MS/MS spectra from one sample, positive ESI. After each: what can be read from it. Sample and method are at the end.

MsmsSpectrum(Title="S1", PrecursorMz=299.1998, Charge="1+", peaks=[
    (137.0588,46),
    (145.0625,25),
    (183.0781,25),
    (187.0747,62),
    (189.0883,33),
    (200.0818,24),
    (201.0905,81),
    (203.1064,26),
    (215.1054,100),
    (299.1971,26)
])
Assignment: Ion formula C20H27O2+; adduct and structure open. It comes off at 524 s.

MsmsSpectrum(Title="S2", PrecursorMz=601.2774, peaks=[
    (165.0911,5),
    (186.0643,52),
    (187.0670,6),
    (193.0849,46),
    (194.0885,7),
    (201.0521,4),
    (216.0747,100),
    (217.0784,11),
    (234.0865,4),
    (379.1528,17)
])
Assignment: No annotation. It comes off at 532 s.

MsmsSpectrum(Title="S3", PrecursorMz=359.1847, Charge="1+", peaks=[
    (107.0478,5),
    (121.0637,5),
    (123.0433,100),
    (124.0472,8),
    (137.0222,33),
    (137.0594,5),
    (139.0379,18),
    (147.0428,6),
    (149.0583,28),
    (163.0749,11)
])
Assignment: Malabaricone C, O=C(CCCCCCCCc1ccc(O)c(O)c1)c1c(O)cccc1O or a close isomer (C21H26O5, [M+H]+). It comes off at 540 s.
Possible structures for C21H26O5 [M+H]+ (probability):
  40% Malabaricone C, O=C(CCCCCCCCc1ccc(O)c(O)c1)c1c(O)cccc1O
  60% something else

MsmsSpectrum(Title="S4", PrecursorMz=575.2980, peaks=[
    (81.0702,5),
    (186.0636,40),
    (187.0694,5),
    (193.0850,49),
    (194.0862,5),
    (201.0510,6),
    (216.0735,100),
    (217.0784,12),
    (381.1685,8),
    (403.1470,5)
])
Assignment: Unknown. It comes off at 543 s.

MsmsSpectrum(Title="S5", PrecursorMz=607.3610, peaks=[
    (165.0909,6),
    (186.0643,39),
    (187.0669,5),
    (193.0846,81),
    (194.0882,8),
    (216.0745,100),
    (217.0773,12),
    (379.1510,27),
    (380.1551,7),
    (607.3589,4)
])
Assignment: Not annotated. It comes off at 592 s.

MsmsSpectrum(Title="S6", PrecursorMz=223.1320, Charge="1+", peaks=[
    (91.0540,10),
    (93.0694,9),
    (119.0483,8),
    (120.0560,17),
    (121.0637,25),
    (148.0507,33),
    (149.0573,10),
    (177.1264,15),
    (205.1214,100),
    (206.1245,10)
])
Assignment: Ion C13H19O3+, likely [M+H]+ of C13H18O3; structure open. It comes off at 594 s.
Possible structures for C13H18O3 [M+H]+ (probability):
  4% 1-(2,6-dihydroxy-4-pentylphenyl)ethanone, CCCCCc1cc(O)c(C(C)=O)c(O)c1
  4% 2-hydroxy-3-methyl-5-(3-methylbutyl)benzoic acid, Cc1cc(CCC(C)C)cc(C(=O)O)c1O
  3% 1-(2,4-dihydroxy-3-pentylphenyl)ethanone, CCCCCc1c(O)ccc(C(C)=O)c1O
  89% something else

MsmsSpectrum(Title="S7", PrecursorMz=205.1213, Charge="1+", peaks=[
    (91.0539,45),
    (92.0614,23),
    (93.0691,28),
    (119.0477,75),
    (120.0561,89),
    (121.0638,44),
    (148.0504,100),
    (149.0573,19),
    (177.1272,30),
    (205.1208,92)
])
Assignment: Ion formula C13H17O2+; adduct and structure open. It comes off at 594 s.
Possible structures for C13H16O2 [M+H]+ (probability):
  6% 5-(3-methylbutyl)-3H-1-benzofuran-2-one, CC(C)CCc1ccc2c(c1)CC(=O)O2
  5% 5-pentyl-3H-1-benzofuran-2-one, CCCCCc1ccc2c(c1)CC(=O)O2
  89% something else

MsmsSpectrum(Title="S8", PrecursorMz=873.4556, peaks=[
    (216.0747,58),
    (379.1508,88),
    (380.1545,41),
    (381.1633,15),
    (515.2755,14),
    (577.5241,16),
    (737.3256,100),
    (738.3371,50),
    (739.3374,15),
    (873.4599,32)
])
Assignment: Not annotated. It comes off at 611 s.

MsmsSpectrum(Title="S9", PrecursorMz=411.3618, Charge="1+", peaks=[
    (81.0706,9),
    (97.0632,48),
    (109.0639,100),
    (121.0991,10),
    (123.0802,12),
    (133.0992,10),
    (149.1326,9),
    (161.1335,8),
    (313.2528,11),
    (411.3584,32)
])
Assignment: Assigned ions: 109.0639 C7H9O+, 97.0632 C6H9O+. Ion C29H47O+, likely [M+H]+ of C29H46O; structure open. Class: Steroids and steroid derivatives. It comes off at 651 s.
Possible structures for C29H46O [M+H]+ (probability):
  21% Stigmasta-4,22-dien-3-one, CCC(C=CC(C)C1CCC2C3CCC4=CC(=O)CCC4(C)C3CCC12C)C(C)C
  3% C=C(CCC(C)C1CCC2C3CCC4=CC(=O)CCC4(C)C3CCC12C)C(C)CC
  76% something else

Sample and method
Source given for the study: food metagenome
Acquired on: maXis
Method: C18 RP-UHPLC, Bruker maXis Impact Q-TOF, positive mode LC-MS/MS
Material: food and beverage
Extract: ethanol
Data set: Global Foodomics dataset 3500
MassIVE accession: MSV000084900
